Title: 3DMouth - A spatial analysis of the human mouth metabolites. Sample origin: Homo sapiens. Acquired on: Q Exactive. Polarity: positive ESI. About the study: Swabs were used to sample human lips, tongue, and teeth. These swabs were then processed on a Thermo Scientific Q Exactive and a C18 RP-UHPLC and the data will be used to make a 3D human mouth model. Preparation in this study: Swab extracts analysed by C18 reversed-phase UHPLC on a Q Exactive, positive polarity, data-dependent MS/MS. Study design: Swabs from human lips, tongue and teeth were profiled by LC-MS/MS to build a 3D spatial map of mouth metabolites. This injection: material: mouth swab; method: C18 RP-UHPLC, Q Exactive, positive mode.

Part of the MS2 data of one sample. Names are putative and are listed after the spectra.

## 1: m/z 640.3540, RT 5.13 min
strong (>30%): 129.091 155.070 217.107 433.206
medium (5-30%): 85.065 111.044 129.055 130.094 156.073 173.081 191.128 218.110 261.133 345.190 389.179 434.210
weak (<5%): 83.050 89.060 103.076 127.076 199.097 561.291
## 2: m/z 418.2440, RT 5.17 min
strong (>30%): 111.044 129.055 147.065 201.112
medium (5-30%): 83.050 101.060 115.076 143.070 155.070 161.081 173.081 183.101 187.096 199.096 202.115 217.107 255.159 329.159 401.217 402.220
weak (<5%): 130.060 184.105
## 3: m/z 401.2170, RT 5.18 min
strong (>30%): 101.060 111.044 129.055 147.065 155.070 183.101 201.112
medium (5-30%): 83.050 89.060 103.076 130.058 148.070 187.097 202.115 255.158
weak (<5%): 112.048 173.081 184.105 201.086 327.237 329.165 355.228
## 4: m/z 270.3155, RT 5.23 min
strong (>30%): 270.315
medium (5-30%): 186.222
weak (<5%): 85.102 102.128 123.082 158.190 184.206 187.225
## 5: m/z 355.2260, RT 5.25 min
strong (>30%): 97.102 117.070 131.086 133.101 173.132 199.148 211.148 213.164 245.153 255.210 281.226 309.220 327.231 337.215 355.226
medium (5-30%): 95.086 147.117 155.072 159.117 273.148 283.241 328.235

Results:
1 (640.3540): C29H54NO14+; most likely C29H50O14 as [M+NH4]+. No structure assigned.
2 (418.2440): Ion formula C20H36NO8+; adduct and structure open.
3 (401.2170): Ion formula C20H33O8+; adduct and structure open.
4 (270.3155): Ion formula C18H40N+; adduct and structure open.
5 (355.2260): Ion formula C23H31O3+; adduct and structure open.
